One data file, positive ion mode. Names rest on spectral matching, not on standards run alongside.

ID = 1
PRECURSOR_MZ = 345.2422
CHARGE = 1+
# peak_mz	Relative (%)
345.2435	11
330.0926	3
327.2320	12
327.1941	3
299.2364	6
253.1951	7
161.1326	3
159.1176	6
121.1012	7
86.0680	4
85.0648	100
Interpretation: The ion is C22H33O3+. Eluted at 4.0 min.
Assigned peaks: 345.2435 = precursor; 327.2320 = C22H31O2+ (H2O lost); 299.2364 = C21H31O+ (CH2O2 lost); 253.1951 = C19H25+ (C3H8O3 lost); 159.1176 = C12H15+; 121.1012 = C9H13+; 85.0648 = C5H9O+

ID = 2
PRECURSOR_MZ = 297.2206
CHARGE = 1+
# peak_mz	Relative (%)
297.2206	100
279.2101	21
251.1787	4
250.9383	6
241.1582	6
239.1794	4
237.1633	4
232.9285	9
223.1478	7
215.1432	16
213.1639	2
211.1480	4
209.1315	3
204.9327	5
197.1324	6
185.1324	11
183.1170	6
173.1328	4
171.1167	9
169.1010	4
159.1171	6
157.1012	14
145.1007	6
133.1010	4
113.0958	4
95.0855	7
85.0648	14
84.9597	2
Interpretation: The ion is C21H29O+. Class: Steroids and steroid derivatives. Eluted at 4.0 min.
Ranked candidates: CC(=O)C1CCC2C3=CC=C4C=CCCC4(C)C3CCC12C as [M+H]+, p=34%; 7-Dehydropregnenolone, CC(=O)C1CCC2C3=CC=C4CC(O)CCC4(C)C3CCC12C as [M+H-H2O]+, p=18%; not listed, p=48%
Assigned peaks: 297.2206 = precursor; 279.2101 = C21H27+ (H2O lost); 251.1787 = C19H23+ (C2H6O lost); 241.1582 = C17H21O+ (C4H8 lost); 239.1794 = C18H23+ (C3H6O lost); 237.1633 = C18H21+ (C3H8O lost); 223.1478 = C17H19+ (C4H10O lost); 215.1432 = C15H19O+ (C6H10 lost); 213.1639 = C16H21+ (C5H8O lost); 211.1480 = C16H19+ (C5H10O lost); 209.1315 = C16H17+ (C5H12O lost); 197.1324 = C15H17+; 185.1324 = C14H17+; 183.1170 = C14H15+; 173.1328 = C13H17+; 171.1167 = C13H15+; 169.1010 = C13H13+; 159.1171 = C12H15+; 157.1012 = C12H13+; 145.1007 = C11H13+; 133.1010 = C10H13+; 113.0958 = C7H13O+; 95.0855 = C7H11+; 85.0648 = C5H9O+

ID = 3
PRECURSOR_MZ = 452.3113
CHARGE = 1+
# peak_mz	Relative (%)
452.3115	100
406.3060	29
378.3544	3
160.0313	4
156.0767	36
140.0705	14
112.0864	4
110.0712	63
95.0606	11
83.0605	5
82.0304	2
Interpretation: Ion C24H42N3O5+, likely [M+H]+ of C24H41N3O5; structure open. Eluted at 4.0 min.
Ranked candidates for C24H41N3O5 [M+H]+: O=C(O)CCCCCCCCCCCCCCCCC(=O)NC(Cc1cnc[nH]1)C(=O)O (in silico), p=22%; not listed, p=78%
Assigned peaks: 452.3115 = precursor; 406.3060 = C23H40N3O3+ (CH2O2 lost); 156.0767 = C6H10N3O2+; 140.0705 = C7H10NO2+; 112.0864 = C5H10N3+; 110.0712 = C5H8N3+; 95.0606 = C5H7N2+; 83.0605 = C4H7N2+

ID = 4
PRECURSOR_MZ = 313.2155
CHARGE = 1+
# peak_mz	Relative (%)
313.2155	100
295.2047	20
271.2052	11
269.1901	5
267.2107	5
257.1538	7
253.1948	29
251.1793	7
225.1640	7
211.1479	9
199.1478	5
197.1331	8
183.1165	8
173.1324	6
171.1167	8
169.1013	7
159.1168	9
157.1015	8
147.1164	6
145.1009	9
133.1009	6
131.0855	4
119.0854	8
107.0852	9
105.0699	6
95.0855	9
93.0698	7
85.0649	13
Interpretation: The ion is C21H29O2+. Eluted at 4.1 min.
Ranked candidates: dydrogesterone, CC(=O)C1CCC2C3C=CC4=CC(=O)CCC4(C)C3CCC12C as [M+H]+, p=10%; 11alpha,12alpha-Epoxy-5beta-pregnane-3,20-dione, CC(=O)C1CCC2C3CCC4CC(=O)CCC4(C)C3C3OC3C12C as [M+H-H2O]+, p=7%; CC(=O)C1CCC2C3=CCC4CC(=O)CCC4(C)C3CC(O)C12C as [M+H-H2O]+ (in silico), p=3%; not listed, p=80%
Assigned peaks: 313.2155 = precursor; 295.2047 = C21H27O+ (H2O lost); 271.2052 = C19H27O+ (C2H2O lost); 269.1901 = C19H25O+ (C2H4O lost); 267.2107 = C20H27+ (CH2O2 lost); 257.1538 = C17H21O2+ (C4H8 lost); 253.1948 = C19H25+ (C2H4O2 lost); 251.1793 = C19H23+ (C2H6O2 lost); 225.1640 = C17H21+ (C4H8O2 lost); 211.1479 = C16H19+; 199.1478 = C15H19+; 197.1331 = C15H17+; 183.1165 = C14H15+; 173.1324 = C13H17+; 171.1167 = C13H15+; 169.1013 = C13H13+; 159.1168 = C12H15+; 157.1015 = C12H13+; 147.1164 = C11H15+; 145.1009 = C11H13+; 133.1009 = C10H13+; 131.0855 = C10H11+; 119.0854 = C9H11+; 107.0852 = C8H11+; 105.0699 = C8H9+; 95.0855 = C7H11+; 93.0698 = C7H9+; 85.0649 = C5H9O+

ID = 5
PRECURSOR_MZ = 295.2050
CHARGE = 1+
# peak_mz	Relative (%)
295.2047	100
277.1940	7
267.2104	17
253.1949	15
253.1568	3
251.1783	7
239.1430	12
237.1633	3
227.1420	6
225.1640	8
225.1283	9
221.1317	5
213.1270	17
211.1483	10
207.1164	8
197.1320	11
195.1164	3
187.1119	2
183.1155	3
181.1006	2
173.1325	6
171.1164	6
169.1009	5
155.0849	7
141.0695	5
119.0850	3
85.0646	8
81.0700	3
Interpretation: The ion is C21H27O+. May be an in-source fragment of scan 4. Eluted at 4.1 min.
Assigned peaks: 295.2047 = precursor; 277.1940 = C21H25+ (H2O lost); 267.2104 = C20H27+ (CO lost); 253.1949 = C19H25+ (C2H2O lost); 239.1430 = C17H19O+ (C4H8 lost); 237.1633 = C18H21+ (C3H6O lost); 227.1420 = C16H19O+ (C5H8 lost); 225.1640 = C17H21+ (C4H6O lost); 221.1317 = C17H17+ (C4H10O lost); 213.1270 = C15H17O+ (C6H10 lost); 211.1483 = C16H19+ (C5H8O lost); 207.1164 = C16H15+ (C5H12O lost); 197.1320 = C15H17+ (C6H10O lost); 195.1164 = C15H15+; 187.1119 = C13H15O+; 181.1006 = C14H13+; 173.1325 = C13H17+; 171.1164 = C13H15+; 169.1009 = C13H13+; 155.0849 = C12H11+; 141.0695 = C11H9+; 119.0850 = C9H11+; 85.0646 = C5H9O+; 81.0700 = C6H9+

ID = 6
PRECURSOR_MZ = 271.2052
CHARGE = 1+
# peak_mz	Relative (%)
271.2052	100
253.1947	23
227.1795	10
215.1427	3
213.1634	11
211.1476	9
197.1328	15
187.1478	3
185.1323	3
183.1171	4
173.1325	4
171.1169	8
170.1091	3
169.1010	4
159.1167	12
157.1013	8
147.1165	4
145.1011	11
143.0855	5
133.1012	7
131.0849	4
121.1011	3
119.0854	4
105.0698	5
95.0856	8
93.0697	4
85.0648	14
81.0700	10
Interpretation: The ion is C19H27O+. Class: Steroids and steroid derivatives. Eluted at 4.1 min.
Assigned peaks: 271.2052 = precursor; 253.1947 = C19H25+ (H2O lost); 227.1795 = C17H23+ (C2H4O lost); 215.1427 = C15H19O+ (C4H8 lost); 213.1634 = C16H21+ (C3H6O lost); 211.1476 = C16H19+ (C3H8O lost); 197.1328 = C15H17+ (C4H10O lost); 187.1478 = C14H19+ (C5H8O lost); 185.1323 = C14H17+ (C5H10O lost); 183.1171 = C14H15+ (C5H12O lost); 173.1325 = C13H17+ (C6H10O lost); 171.1169 = C13H15+; 170.1091 = C13H14+•; 169.1010 = C13H13+; 159.1167 = C12H15+; 157.1013 = C12H13+; 147.1165 = C11H15+; 145.1011 = C11H13+; 143.0855 = C11H11+; 133.1012 = C10H13+; 131.0849 = C10H11+; 121.1011 = C9H13+; 119.0854 = C9H11+; 105.0698 = C8H9+; 95.0856 = C7H11+; 93.0697 = C7H9+; 85.0648 = C5H9O+; 81.0700 = C6H9+

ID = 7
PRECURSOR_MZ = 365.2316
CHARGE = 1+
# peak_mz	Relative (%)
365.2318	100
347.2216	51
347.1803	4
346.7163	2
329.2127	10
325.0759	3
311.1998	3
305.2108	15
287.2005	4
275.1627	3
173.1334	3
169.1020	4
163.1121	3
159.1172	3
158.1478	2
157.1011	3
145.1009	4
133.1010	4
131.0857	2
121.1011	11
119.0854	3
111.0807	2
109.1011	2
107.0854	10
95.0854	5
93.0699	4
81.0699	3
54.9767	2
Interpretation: The ion is C21H33O5+. Eluted at 4.1 min.
Assigned peaks: 365.2318 = precursor; 347.2216 = C21H31O4+ (H2O lost); 311.1998 = C21H27O2+ (3 H2O lost); 305.2108 = C19H29O3+ (C2H4O2 lost); 287.2005 = C19H27O2+ (C2H6O3 lost); 169.1020 = C13H13+; 163.1121 = C11H15O+; 159.1172 = C12H15+; 157.1011 = C12H13+; 145.1009 = C11H13+; 133.1010 = C10H13+; 131.0857 = C10H11+; 121.1011 = C9H13+; 119.0854 = C9H11+; 111.0807 = C7H11O+; 109.1011 = C8H13+; 107.0854 = C8H11+; 95.0854 = C7H11+; 93.0699 = C7H9+; 81.0699 = C6H9+

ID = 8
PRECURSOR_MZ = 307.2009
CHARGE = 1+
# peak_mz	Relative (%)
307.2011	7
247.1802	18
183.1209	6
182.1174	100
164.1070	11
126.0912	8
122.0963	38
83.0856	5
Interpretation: Tentative composition C17H27N2O3+. Eluted at 4.1 min.
Assigned peaks: 307.2011 = precursor; 247.1802 = C15H23N2O+ (C2H4O2 lost); 182.1174 = C10H16NO2+; 164.1070 = C10H14NO+; 126.0912 = C7H12NO+; 122.0963 = C8H12N+; 83.0856 = C6H11+

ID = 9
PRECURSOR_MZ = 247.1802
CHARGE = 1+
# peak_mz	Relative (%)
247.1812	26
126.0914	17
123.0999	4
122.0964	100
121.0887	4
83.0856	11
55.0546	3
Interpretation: The ion is C15H23N2O+. Eluted at 4.1 min.
Assigned peaks: 247.1812 = precursor; 126.0914 = C7H12NO+; 122.0964 = C8H12N+; 83.0856 = C6H11+

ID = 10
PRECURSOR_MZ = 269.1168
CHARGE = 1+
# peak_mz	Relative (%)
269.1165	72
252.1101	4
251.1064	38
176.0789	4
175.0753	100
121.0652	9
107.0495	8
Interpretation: The ion is C17H17O3+. Eluted at 4.1 min.
Assigned peaks: 269.1165 = precursor; 251.1064 = C17H15O2+ (H2O lost); 175.0753 = C11H11O2+ (C6H6O lost); 121.0652 = C8H9O+; 107.0495 = C7H7O+

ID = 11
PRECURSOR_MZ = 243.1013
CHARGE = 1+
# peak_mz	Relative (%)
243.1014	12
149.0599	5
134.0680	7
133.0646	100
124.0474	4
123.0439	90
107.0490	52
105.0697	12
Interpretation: [M+H]+ of Equol (C15H14O3); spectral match. Oc1ccc(C2COc3cc(O)ccc3C2)cc1. (Isoflavonoids). Eluted at 4.2 min.
Assigned peaks: 243.1014 = precursor; 149.0599 = C9H9O2+ (C6H6O lost); 133.0646 = C9H9O+; 123.0439 = C7H7O2+; 107.0490 = C7H7O+ hydroxybenzyl; 105.0697 = C8H9+

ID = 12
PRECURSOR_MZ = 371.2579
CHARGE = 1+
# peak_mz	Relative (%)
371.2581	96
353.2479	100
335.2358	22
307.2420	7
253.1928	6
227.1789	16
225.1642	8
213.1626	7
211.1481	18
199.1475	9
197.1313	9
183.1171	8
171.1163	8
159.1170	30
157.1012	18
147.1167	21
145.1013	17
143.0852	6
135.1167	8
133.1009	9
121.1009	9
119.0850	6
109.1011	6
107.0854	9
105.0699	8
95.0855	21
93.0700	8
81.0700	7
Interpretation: The ion is C24H35O3+. Class: Steroids and steroid derivatives. Eluted at 4.2 min.
Assigned peaks: 371.2581 = precursor; 353.2479 = C24H33O2+ (H2O lost); 335.2358 = C24H31O+ (2 H2O lost); 307.2420 = C23H31+ (CH2O2 + H2O lost); 227.1789 = C17H23+; 225.1642 = C17H21+; 211.1481 = C16H19+; 199.1475 = C15H19+; 183.1171 = C14H15+; 171.1163 = C13H15+; 159.1170 = C12H15+; 157.1012 = C12H13+; 147.1167 = C11H15+; 145.1013 = C11H13+; 143.0852 = C11H11+; 135.1167 = C10H15+; 133.1009 = C10H13+; 121.1009 = C9H13+; 119.0850 = C9H11+; 109.1011 = C8H13+; 107.0854 = C8H11+; 105.0699 = C8H9+; 95.0855 = C7H11+; 93.0700 = C7H9+; 81.0700 = C6H9+

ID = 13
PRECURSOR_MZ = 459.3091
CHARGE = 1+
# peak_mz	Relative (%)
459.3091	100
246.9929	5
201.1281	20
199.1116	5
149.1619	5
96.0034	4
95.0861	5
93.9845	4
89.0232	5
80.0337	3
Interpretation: Not annotated. Eluted at 4.2 min.

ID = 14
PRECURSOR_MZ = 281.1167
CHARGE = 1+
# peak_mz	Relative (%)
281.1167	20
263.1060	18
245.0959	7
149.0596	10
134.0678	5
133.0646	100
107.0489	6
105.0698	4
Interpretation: The ion is C18H17O3+. Class: Furanoid lignans. Eluted at 4.2 min.
Assigned peaks: 281.1167 = precursor; 263.1060 = C18H15O2+ (H2O lost); 245.0959 = C18H13O+ (2 H2O lost); 149.0596 = C9H9O2+; 133.0646 = C9H9O+; 107.0489 = C7H7O+

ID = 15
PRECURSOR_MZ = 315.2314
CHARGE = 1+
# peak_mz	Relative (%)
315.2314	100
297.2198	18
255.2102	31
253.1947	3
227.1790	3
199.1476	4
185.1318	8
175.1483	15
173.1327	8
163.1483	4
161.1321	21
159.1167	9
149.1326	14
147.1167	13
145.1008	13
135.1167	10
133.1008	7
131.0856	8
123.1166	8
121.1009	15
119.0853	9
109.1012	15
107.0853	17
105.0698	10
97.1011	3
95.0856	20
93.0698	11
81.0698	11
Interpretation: The ion is C21H31O2+. Eluted at 4.2 min.
Assigned peaks: 315.2314 = precursor; 255.2102 = C19H27+ (C2H4O2 lost); 253.1947 = C19H25+ (C2H6O2 lost); 227.1790 = C17H23+ (C4H8O2 lost); 199.1476 = C15H19+; 185.1318 = C14H17+; 175.1483 = C13H19+; 173.1327 = C13H17+; 163.1483 = C12H19+; 161.1321 = C12H17+; 159.1167 = C12H15+; 149.1326 = C11H17+; 147.1167 = C11H15+; 145.1008 = C11H13+; 135.1167 = C10H15+; 133.1008 = C10H13+; 131.0856 = C10H11+; 123.1166 = C9H15+; 121.1009 = C9H13+; 119.0853 = C9H11+; 109.1012 = C8H13+; 107.0853 = C8H11+; 105.0698 = C8H9+; 97.1011 = C7H13+; 95.0856 = C7H11+; 93.0698 = C7H9+; 81.0698 = C6H9+

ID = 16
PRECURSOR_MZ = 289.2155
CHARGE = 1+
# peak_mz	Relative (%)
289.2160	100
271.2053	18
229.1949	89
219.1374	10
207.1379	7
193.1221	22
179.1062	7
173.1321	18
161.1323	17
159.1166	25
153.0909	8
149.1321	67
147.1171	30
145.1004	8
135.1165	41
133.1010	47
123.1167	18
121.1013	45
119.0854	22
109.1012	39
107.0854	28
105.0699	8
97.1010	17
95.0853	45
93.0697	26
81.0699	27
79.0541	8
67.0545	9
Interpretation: The ion is C19H29O2+. Eluted at 4.3 min.
Assigned peaks: 289.2160 = precursor; 271.2053 = C19H27O+ (H2O lost); 229.1949 = C17H25+ (C2H4O2 lost); 219.1374 = C14H19O2+ (C5H10 lost); 207.1379 = C13H19O2+ (C6H10 lost); 193.1221 = C12H17O2+ (C7H12 lost); 179.1062 = C11H15O2+; 173.1321 = C13H17+; 161.1323 = C12H17+; 159.1166 = C12H15+; 153.0909 = C9H13O2+; 149.1321 = C11H17+; 147.1171 = C11H15+; 145.1004 = C11H13+; 135.1165 = C10H15+; 133.1010 = C10H13+; 123.1167 = C9H15+; 121.1013 = C9H13+; 119.0854 = C9H11+; 109.1012 = C8H13+; 107.0854 = C8H11+; 105.0699 = C8H9+; 97.1010 = C7H13+; 95.0853 = C7H11+; 93.0697 = C7H9+; 81.0699 = C6H9+; 79.0541 = C6H7+; 67.0545 = C5H7+

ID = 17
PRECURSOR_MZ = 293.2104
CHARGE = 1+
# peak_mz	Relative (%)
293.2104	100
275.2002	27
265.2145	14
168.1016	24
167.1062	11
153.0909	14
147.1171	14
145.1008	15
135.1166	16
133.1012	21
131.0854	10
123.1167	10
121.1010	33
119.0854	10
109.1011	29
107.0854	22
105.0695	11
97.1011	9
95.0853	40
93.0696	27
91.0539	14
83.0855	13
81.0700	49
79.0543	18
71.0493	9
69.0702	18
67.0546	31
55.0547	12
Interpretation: The ion is C18H29O3+. Class: Fatty Acyls. Eluted at 4.3 min.
Assigned peaks: 293.2104 = precursor; 275.2002 = C18H27O2+ (H2O lost); 167.1062 = C10H15O2+; 153.0909 = C9H13O2+; 147.1171 = C11H15+; 145.1008 = C11H13+; 135.1166 = C10H15+; 133.1012 = C10H13+; 131.0854 = C10H11+; 123.1167 = C9H15+; 121.1010 = C9H13+; 119.0854 = C9H11+; 109.1011 = C8H13+; 107.0854 = C8H11+; 105.0695 = C8H9+; 97.1011 = C7H13+; 95.0853 = C7H11+; 93.0696 = C7H9+; 91.0539 = C7H7+; 83.0855 = C6H11+; 81.0700 = C6H9+; 79.0543 = C6H7+; 71.0493 = C4H7O+; 69.0702 = C5H9+; 67.0546 = C5H7+; 55.0547 = C4H7+

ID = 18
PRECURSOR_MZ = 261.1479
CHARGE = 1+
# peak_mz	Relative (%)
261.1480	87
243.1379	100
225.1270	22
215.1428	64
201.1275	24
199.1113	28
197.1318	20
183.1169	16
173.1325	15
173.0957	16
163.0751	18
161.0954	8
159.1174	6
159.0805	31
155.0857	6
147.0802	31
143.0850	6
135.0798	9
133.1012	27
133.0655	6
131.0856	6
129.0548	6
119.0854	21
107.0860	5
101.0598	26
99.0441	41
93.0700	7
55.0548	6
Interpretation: Ion C16H21O3+, likely [M+H]+ of C16H20O3; structure open. Eluted at 4.3 min.
Ranked candidates: CC(O)C=CC1C=CC(=O)C1=CCCCCCC(=O)O as [M+H-H2O]+, p=7%; CC=CCC1C=CC(=O)C1=CCC1CCCC(=O)O1 as [M+H]+, p=5%; not listed, p=88%
Assigned peaks: 261.1480 = precursor; 243.1379 = C16H19O2+ (H2O lost); 225.1270 = C16H17O+ (2 H2O lost); 215.1428 = C15H19O+ (CH2O2 lost); 201.1275 = C14H17O+ (C2H4O2 lost); 199.1113 = C14H15O+ (C2H6O2 lost); 197.1318 = C15H17+ (CH2O2 + H2O lost); 183.1169 = C14H15+ (C2H6O3 lost); 173.1325 = C13H17+ (C3H4O3 lost); 173.0957 = C12H13O+ (C4H8O2 lost); 163.0751 = C10H11O2+ (C6H10O lost); 161.0954 = C11H13O+; 159.1174 = C12H15+; 159.0805 = C11H11O+; 155.0857 = C12H11+; 147.0802 = C10H11O+; 143.0850 = C11H11+; 135.0798 = C9H11O+; 133.1012 = C10H13+; 133.0655 = C9H9O+; 131.0856 = C10H11+; 129.0548 = C6H9O3+; 119.0854 = C9H11+; 107.0860 = C8H11+; 101.0598 = C5H9O2+; 99.0441 = C5H7O2+; 93.0700 = C7H9+; 55.0548 = C4H7+

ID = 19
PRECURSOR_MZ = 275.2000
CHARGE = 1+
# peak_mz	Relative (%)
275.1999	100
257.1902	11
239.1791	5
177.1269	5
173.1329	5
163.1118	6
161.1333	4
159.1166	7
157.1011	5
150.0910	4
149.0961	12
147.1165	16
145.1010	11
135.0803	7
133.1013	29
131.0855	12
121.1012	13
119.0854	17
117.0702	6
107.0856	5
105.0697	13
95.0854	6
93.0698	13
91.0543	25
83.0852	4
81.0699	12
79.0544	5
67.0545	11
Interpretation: The ion is C18H27O2+. Class: Fatty Acyls. Eluted at 4.3 min.
Assigned peaks: 275.1999 = precursor; 257.1902 = C18H25O+ (H2O lost); 239.1791 = C18H23+ (2 H2O lost); 177.1269 = C12H17O+ (C6H10O lost); 173.1329 = C13H17+; 163.1118 = C11H15O+; 161.1333 = C12H17+; 159.1166 = C12H15+; 157.1011 = C12H13+; 149.0961 = C10H13O+; 147.1165 = C11H15+; 145.1010 = C11H13+; 135.0803 = C9H11O+; 133.1013 = C10H13+; 131.0855 = C10H11+; 121.1012 = C9H13+; 119.0854 = C9H11+; 117.0702 = C9H9+; 107.0856 = C8H11+; 105.0697 = C8H9+; 95.0854 = C7H11+; 93.0698 = C7H9+; 91.0543 = C7H7+; 83.0852 = C6H11+; 81.0699 = C6H9+; 79.0544 = C6H7+; 67.0545 = C5H7+

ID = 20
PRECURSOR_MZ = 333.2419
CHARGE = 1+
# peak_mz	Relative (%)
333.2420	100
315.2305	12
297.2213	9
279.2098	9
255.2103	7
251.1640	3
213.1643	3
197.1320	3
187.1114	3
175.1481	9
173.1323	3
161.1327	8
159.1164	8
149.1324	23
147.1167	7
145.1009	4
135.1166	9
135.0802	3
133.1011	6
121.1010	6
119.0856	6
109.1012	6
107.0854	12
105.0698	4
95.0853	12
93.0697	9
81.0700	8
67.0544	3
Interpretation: Ion C21H33O3+, likely [M+H]+ of C21H32O3; structure open. Class: Steroids and steroid derivatives. Eluted at 4.3 min.
Ranked candidates for C21H32O3 [M+H]+: CC12CCC3C(CCC4CC(O)CCC43C)C1CC=C2C(=O)CO (in silico), p=10%; Alfaxalone, CC(=O)C1CCC2C3CCC4CC(O)CCC4(C)C3C(=O)CC12C, p=7%; CC(=O)C1=CC(O)C2C3CCC4CC(O)CCC4(C)C3CCC12C, p=6%; CC(=O)C1CC2C3CCC4CC(O)CCC4(C)C3CCC2(C)C1=O, p=4%; CC(=O)C12OC1CC1C3CCC4CC(O)CCC4(C)C3CCC12C, p=3%; not listed, p=70%
Assigned peaks: 333.2420 = precursor; 297.2213 = C21H29O+ (2 H2O lost); 279.2098 = C21H27+ (3 H2O lost); 255.2103 = C19H27+ (C2H6O3 lost); 251.1640 = C15H23O3+ (C6H10 lost); 213.1643 = C16H21+; 187.1114 = C13H15O+; 175.1481 = C13H19+; 173.1323 = C13H17+; 161.1327 = C12H17+; 159.1164 = C12H15+; 149.1324 = C11H17+; 147.1167 = C11H15+; 145.1009 = C11H13+; 135.1166 = C10H15+; 135.0802 = C9H11O+; 133.1011 = C10H13+; 121.1010 = C9H13+; 119.0856 = C9H11+; 109.1012 = C8H13+; 107.0854 = C8H11+; 105.0698 = C8H9+; 95.0853 = C7H11+; 93.0697 = C7H9+; 81.0700 = C6H9+; 67.0544 = C5H7+

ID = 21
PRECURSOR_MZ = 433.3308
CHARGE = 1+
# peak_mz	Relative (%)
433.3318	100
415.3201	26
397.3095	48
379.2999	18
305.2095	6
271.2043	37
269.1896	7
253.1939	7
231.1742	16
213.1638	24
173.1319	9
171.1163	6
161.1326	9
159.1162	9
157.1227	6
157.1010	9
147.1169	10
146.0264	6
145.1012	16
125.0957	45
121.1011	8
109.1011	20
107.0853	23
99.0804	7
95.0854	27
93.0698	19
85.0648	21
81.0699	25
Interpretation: The ion is C27H45O4+. Class: Steroids and steroid derivatives. Eluted at 4.3 min.
Assigned peaks: 433.3318 = precursor; 415.3201 = C27H43O3+ (H2O lost); 397.3095 = C27H41O2+ (2 H2O lost); 379.2999 = C27H39O+ (3 H2O lost); 231.1742 = C16H23O+; 213.1638 = C16H21+; 173.1319 = C13H17+; 171.1163 = C13H15+; 161.1326 = C12H17+; 159.1162 = C12H15+; 157.1227 = C9H17O2+; 157.1010 = C12H13+; 147.1169 = C11H15+; 145.1012 = C11H13+; 125.0957 = C8H13O+; 121.1011 = C9H13+; 109.1011 = C8H13+; 107.0853 = C8H11+; 99.0804 = C6H11O+; 95.0854 = C7H11+; 93.0698 = C7H9+; 85.0648 = C5H9O+; 81.0699 = C6H9+

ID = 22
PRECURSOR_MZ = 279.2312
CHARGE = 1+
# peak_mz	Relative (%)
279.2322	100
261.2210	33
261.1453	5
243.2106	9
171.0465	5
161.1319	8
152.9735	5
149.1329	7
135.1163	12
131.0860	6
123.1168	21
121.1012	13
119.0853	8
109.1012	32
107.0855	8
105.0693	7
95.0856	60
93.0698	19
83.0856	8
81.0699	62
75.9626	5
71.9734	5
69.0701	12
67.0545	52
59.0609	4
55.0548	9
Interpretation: The ion is C18H31O2+. Class: Fatty Acyls. Eluted at 4.4 min.
Assigned peaks: 279.2322 = precursor; 261.2210 = C18H29O+ (H2O lost); 243.2106 = C18H27+ (2 H2O lost); 161.1319 = C12H17+; 149.1329 = C11H17+; 135.1163 = C10H15+; 131.0860 = C10H11+; 123.1168 = C9H15+; 121.1012 = C9H13+; 119.0853 = C9H11+; 109.1012 = C8H13+; 107.0855 = C8H11+; 105.0693 = C8H9+; 95.0856 = C7H11+; 93.0698 = C7H9+; 83.0856 = C6H11+; 81.0699 = C6H9+; 69.0701 = C5H9+; 67.0545 = C5H7+; 55.0548 = C4H7+

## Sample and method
Source: Rattus
MS platform: Q Exactive
Study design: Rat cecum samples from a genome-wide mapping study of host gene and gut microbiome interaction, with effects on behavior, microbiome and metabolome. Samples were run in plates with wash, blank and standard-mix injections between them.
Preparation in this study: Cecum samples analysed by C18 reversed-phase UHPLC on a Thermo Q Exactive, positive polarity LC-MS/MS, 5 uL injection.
Material: cecum
Method: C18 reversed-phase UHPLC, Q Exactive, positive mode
Data set: SEED - Rat Cecum
